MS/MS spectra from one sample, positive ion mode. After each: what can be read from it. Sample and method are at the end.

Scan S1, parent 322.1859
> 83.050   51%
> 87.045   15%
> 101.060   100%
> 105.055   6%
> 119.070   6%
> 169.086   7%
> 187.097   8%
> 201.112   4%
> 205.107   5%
The ion is C14H28NO7+. Confidence 1.00. Retention 384 s.
Peak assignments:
  83.050 = C5H7O+
  87.045 = C4H7O2+
  101.060 = C5H9O2+
  105.055 = C4H9O3+
  119.070 = C5H11O3+
  169.086 = C9H13O3+
  187.097 = C9H15O4+
  201.112 = C10H17O4+
  205.107 = C9H17O5+

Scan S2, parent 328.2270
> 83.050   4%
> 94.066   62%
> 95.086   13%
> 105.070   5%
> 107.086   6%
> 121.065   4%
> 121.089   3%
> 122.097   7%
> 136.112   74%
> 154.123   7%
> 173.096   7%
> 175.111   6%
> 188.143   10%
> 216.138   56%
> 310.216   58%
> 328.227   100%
C21H30NO2+; most likely C21H29NO2 as [M+H]+. No structure assigned. Class: Phenol ethers. Confidence 0.86. Retention 378 s.
Peak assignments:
  83.050 = C5H7O+
  94.066 = C6H8N+
  95.086 = C7H11+
  105.070 = C8H9+
  107.086 = C8H11+
  121.065 = C8H9O+
  122.097 = C8H12N+
  136.112 = C9H14N+
  154.123 = C9H16NO+
  173.096 = C12H13O+
  175.111 = C12H15O+
  188.143 = C13H18N+
  216.138 = C14H18NO+
  310.216 = C21H28NO+ loss of H2O
  328.227 = precursor

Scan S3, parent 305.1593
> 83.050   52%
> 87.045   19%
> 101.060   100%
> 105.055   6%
C14H25O7+; most likely C14H24O7 as [M+H]+. No structure assigned. Confidence 0.99. Retention 385 s.
Peak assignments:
  83.050 = C5H7O+
  87.045 = C4H7O2+
  101.060 = C5H9O2+
  105.055 = C4H9O3+

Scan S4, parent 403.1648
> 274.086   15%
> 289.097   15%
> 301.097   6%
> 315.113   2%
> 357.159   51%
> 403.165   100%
Ion formula probably C24H23N2O4+. Confidence 0.66. Retention 411 s.
Peak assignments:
  274.086 = C18H12NO2+
  289.097 = C18H13N2O2+
  301.097 = C19H13N2O2+
  315.113 = C20H15N2O2+ loss of C4H8O2
  357.159 = C23H21N2O2+ loss of CH2O2
  403.165 = precursor

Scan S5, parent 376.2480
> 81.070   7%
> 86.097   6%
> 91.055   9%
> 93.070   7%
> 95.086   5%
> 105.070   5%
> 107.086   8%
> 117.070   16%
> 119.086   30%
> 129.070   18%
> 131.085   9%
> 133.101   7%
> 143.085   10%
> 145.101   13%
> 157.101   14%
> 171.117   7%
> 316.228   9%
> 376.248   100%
The ion is C22H34NO4+. Confidence 1.00. Retention 388 s.
Peak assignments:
  81.070 = C6H9+
  86.097 = C5H12N+
  91.055 = C7H7+
  93.070 = C7H9+
  95.086 = C7H11+
  105.070 = C8H9+
  107.086 = C8H11+
  117.070 = C9H9+
  119.086 = C9H11+
  129.070 = C10H9+
  131.085 = C10H11+
  133.101 = C10H13+
  143.085 = C11H11+
  145.101 = C11H13+
  157.101 = C12H13+
  171.117 = C13H15+
  316.228 = C20H30NO2+ loss of C2H4O2
  376.248 = precursor

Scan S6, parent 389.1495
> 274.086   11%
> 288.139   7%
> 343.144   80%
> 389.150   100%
Ion formula probably C23H21N2O4+. Confidence 0.79. Retention 377 s.
Peak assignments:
  274.086 = C18H12NO2+
  288.139 = C20H18NO+
  343.144 = C22H19N2O2+ loss of CH2O2
  389.150 = precursor

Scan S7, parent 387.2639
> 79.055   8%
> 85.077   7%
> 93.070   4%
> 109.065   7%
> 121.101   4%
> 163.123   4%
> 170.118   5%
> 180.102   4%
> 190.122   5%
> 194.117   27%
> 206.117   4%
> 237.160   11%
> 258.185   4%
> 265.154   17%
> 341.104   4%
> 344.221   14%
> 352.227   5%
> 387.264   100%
The ion is C23H35N2O3+. Confidence 0.98. Retention 401 s.
Peak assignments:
  79.055 = C6H7+
  85.077 = C4H9N2+
  93.070 = C7H9+
  109.065 = C7H9O+
  121.101 = C9H13+
  163.123 = C10H15N2+
  170.118 = C9H16NO2+
  180.102 = C10H14NO2+
  190.122 = C12H16NO+
  194.117 = C11H16NO2+
  206.117 = C12H16NO2+
  237.160 = C13H21N2O2+
  258.185 = C17H24NO+
  265.154 = C14H21N2O3+
  344.221 = C21H30NO3+ loss of C2H5N
  352.227 = C23H30NO2+ loss of H2O + NH3
  387.264 = precursor

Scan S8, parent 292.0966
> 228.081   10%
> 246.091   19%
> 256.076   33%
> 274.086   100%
C18H14NO3+; most likely C18H13NO3 as [M+H]+. No structure assigned. Confidence 0.93. Retention 369 s.
Peak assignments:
  228.081 = C17H10N+ loss of CH2O2 + H2O
  246.091 = C17H12NO+ loss of CH2O2
  256.076 = C18H10NO+ loss of 2 H2O
  274.086 = C18H12NO2+ loss of H2O

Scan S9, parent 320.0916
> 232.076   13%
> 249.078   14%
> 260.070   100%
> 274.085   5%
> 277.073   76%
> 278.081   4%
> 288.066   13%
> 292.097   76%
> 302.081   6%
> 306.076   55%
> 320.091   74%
The ion is C19H14NO4+. Confidence 1.00. Retention 396 s.
Peak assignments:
  232.076 = C16H10NO+ loss of C3H4O3
  249.078 = C16H11NO2+•
  260.070 = C17H10NO2+ loss of C2H4O2
  277.073 = C17H11NO3+•
  278.081 = C17H12NO3+ loss of C2H2O
  288.066 = C18H10NO3+ loss of CH4O
  292.097 = C18H14NO3+ loss of CO
  302.081 = C19H12NO3+ loss of H2O
  306.076 = C18H12NO4+ loss of CH2
  320.091 = precursor

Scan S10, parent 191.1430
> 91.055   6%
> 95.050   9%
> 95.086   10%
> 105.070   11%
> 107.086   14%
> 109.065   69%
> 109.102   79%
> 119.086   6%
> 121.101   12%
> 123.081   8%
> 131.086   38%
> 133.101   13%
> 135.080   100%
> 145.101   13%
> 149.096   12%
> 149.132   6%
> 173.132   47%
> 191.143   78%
The ion is C13H19O+. Confidence 1.00. Retention 379 s.
Peak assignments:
  91.055 = C7H7+
  95.050 = C6H7O+ loss of C7H12
  95.086 = C7H11+ loss of C6H8O
  105.070 = C8H9+ loss of C5H10O
  107.086 = C8H11+ loss of C5H8O
  109.065 = C7H9O+ loss of C6H10
  109.102 = C8H13+ loss of C5H6O
  119.086 = C9H11+ loss of C4H8O
  121.101 = C9H13+ loss of C4H6O
  123.081 = C8H11O+ loss of C5H8
  131.086 = C10H11+ loss of C3H8O
  133.101 = C10H13+ loss of C3H6O
  135.080 = C9H11O+ loss of C4H8
  145.101 = C11H13+ loss of C2H6O
  149.096 = C10H13O+ loss of C3H6
  149.132 = C11H17+ loss of C2H2O
  173.132 = C13H17+ loss of H2O
  191.143 = precursor

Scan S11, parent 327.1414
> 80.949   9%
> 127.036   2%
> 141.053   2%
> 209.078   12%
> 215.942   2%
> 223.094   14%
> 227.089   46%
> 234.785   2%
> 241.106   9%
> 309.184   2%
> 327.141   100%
C14H24NaO7+; most likely C14H24O7 as [M+Na]+. No structure assigned. Confidence 0.98. Retention 383 s.
Peak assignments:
  127.036 = C4H8NaO3+
  141.053 = C5H10NaO3+
  209.078 = C9H14NaO4+
  223.094 = C10H16NaO4+
  227.089 = C9H16NaO5+
  241.106 = C10H18NaO5+ loss of C4H6O2
  327.141 = precursor

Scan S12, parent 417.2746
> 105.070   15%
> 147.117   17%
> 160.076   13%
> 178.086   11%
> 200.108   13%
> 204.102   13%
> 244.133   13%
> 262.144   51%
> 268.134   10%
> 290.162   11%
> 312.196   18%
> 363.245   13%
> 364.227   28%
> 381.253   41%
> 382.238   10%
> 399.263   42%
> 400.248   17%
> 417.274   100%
The ion is C24H37N2O4+. Confidence 0.98. Retention 397 s.
Peak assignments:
  105.070 = C8H9+
  147.117 = C11H15+
  160.076 = C10H10NO+
  178.086 = C10H12NO2+
  200.108 = C13H14NO+
  204.102 = C12H14NO2+
  244.133 = C15H18NO2+
  262.144 = C15H20NO3+
  312.196 = C20H26NO2+
  363.245 = C24H31N2O+ loss of 3 H2O
  364.227 = C24H30NO2+ loss of 2 H2O + NH3
  381.253 = C24H33N2O2+ loss of 2 H2O
  382.238 = C24H32NO3+ loss of H2O + NH3
  399.263 = C24H35N2O3+ loss of H2O
  400.248 = C24H34NO4+ loss of NH3
  417.274 = precursor

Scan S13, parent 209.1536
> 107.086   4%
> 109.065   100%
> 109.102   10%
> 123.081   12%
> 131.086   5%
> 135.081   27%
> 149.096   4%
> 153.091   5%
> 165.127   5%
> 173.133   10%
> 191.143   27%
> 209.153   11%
C13H21O2+; most likely C13H20O2 as [M+H]+. No structure assigned. Confidence 0.85. Retention 380 s.
Peak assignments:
  107.086 = C8H11+
  109.065 = C7H9O+
  109.102 = C8H13+
  123.081 = C8H11O+ loss of C5H10O
  131.086 = C10H11+ loss of C3H10O2
  135.081 = C9H11O+ loss of C4H10O
  149.096 = C10H13O+ loss of C3H8O
  153.091 = C9H13O2+ loss of C4H8
  165.127 = C11H17O+ loss of C2H4O
  173.133 = C13H17+ loss of 2 H2O
  191.143 = C13H19O+ loss of H2O
  209.153 = precursor

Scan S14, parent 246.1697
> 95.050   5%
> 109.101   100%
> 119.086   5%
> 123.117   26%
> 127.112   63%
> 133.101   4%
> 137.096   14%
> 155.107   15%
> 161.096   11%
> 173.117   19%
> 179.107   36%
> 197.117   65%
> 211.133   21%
The ion is C12H24NO4+. Class: Keto acids and derivatives. Confidence 1.00. Retention 389 s.
Peak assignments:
  95.050 = C6H7O+
  109.101 = C8H13+
  119.086 = C9H11+
  123.117 = C9H15+
  127.112 = C8H15O+
  133.101 = C10H13+
  137.096 = C9H13O+
  155.107 = C9H15O2+ loss of C3H9NO2
  161.096 = C11H13O+ loss of CH11NO3
  173.117 = C9H17O3+ loss of C3H7NO
  179.107 = C11H15O2+ loss of CH9NO2
  197.117 = C11H17O3+ loss of CH7NO
  211.133 = C12H19O3+ loss of H2O + NH3

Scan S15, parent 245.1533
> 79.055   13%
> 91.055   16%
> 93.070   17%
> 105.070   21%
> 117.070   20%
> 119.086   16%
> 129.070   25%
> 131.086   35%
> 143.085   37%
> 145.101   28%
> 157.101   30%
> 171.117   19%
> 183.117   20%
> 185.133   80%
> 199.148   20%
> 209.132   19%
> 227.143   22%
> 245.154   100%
The ion is C16H21O2+. Confidence 1.00. Retention 398 s.
Peak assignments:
  79.055 = C6H7+
  91.055 = C7H7+
  93.070 = C7H9+
  105.070 = C8H9+
  117.070 = C9H9+
  119.086 = C9H11+
  129.070 = C10H9+
  131.086 = C10H11+
  143.085 = C11H11+
  145.101 = C11H13+
  157.101 = C12H13+ loss of C4H8O2
  171.117 = C13H15+ loss of C3H6O2
  183.117 = C14H15+ loss of C2H6O2
  185.133 = C14H17+ loss of C2H4O2
  199.148 = C15H19+ loss of CH2O2
  209.132 = C16H17+ loss of 2 H2O
  227.143 = C16H19O+ loss of H2O
  245.154 = precursor

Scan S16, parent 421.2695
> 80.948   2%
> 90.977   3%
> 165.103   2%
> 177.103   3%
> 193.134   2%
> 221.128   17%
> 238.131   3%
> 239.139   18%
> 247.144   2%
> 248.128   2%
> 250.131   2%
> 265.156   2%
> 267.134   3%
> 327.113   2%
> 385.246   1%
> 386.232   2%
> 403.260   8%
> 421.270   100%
Ion formula probably C23H37N2O5+. Confidence 0.71. Retention 370 s.
Peak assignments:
  165.103 = C9H13N2O+
  177.103 = C10H13N2O+
  193.134 = C11H17N2O+
  221.128 = C12H17N2O2+
  238.131 = C12H18N2O3+•
  239.139 = C12H19N2O3+
  247.144 = C14H19N2O2+
  248.128 = C14H18NO3+
  250.131 = C13H18N2O3+•
  265.156 = C14H21N2O3+
  267.134 = C13H19N2O4+
  386.232 = C23H32NO4+ loss of H2O + NH3
  403.260 = C23H35N2O4+ loss of H2O
  421.270 = precursor

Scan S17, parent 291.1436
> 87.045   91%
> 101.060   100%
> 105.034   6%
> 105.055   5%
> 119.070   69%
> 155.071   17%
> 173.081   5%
C13H23O7+; most likely C13H22O7 as [M+H]+. No structure assigned. Confidence 0.96. Retention 367 s.
Peak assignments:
  87.045 = C4H7O2+
  101.060 = C5H9O2+
  105.034 = C7H5O+
  105.055 = C4H9O3+
  119.070 = C5H11O3+
  155.071 = C8H11O3+
  173.081 = C8H13O4+

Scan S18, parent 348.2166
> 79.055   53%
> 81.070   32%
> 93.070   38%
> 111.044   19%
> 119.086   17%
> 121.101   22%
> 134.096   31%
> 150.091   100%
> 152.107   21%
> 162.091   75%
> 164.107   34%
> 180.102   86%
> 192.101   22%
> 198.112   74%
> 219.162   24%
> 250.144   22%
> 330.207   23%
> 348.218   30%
The ion is C20H30NO4+. Confidence 1.00. Retention 411 s.
Peak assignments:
  79.055 = C6H7+
  81.070 = C6H9+
  93.070 = C7H9+
  111.044 = C6H7O2+
  119.086 = C9H11+
  121.101 = C9H13+
  134.096 = C9H12N+
  150.091 = C9H12NO+
  152.107 = C9H14NO+
  162.091 = C10H12NO+
  164.107 = C10H14NO+
  180.102 = C10H14NO2+
  192.101 = C11H14NO2+
  198.112 = C10H16NO3+
  219.162 = C14H21NO+•
  250.144 = C14H20NO3+ loss of C6H10O
  330.207 = C20H28NO3+ loss of H2O
  348.218 = precursor

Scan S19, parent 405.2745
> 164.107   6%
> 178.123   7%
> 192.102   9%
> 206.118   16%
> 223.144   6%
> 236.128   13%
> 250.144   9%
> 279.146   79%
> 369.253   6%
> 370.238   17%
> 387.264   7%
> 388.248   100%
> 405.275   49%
The ion is C23H37N2O4+. Confidence 0.99. Retention 390 s.
Peak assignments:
  164.107 = C10H14NO+
  178.123 = C11H16NO+
  192.102 = C11H14NO2+
  206.118 = C12H16NO2+
  223.144 = C12H19N2O2+
  236.128 = C13H18NO3+
  250.144 = C14H20NO3+
  279.146 = C15H21NO4+•
  369.253 = C23H33N2O2+ loss of 2 H2O
  370.238 = C23H32NO3+ loss of H2O + NH3
  387.264 = C23H35N2O3+ loss of H2O
  388.248 = C23H34NO4+ loss of NH3
  405.275 = precursor

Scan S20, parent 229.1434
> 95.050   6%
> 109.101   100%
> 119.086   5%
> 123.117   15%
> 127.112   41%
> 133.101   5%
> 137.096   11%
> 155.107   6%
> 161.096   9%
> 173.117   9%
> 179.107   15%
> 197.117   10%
C12H21O4+; most likely C12H20O4 as [M+H]+. No structure assigned. Class: Keto acids and derivatives. Confidence 0.99. Retention 389 s.
Peak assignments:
  95.050 = C6H7O+
  109.101 = C8H13+
  119.086 = C9H11+
  123.117 = C9H15+
  127.112 = C8H15O+
  133.101 = C10H13+ loss of C2H8O4
  137.096 = C9H13O+ loss of C3H8O3
  155.107 = C9H15O2+ loss of C3H6O2
  161.096 = C11H13O+ loss of CH8O3
  173.117 = C9H17O3+ loss of C3H4O
  179.107 = C11H15O2+ loss of CH6O2
  197.117 = C11H17O3+ loss of CH4O

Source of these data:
Source given for the study: environmental samples
Mass spectrometer: Q Exactive
Preparation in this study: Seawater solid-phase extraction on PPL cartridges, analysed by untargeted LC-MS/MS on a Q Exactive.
Material: coastal sea water DOM
Extract: PPL solid-phase extraction
Data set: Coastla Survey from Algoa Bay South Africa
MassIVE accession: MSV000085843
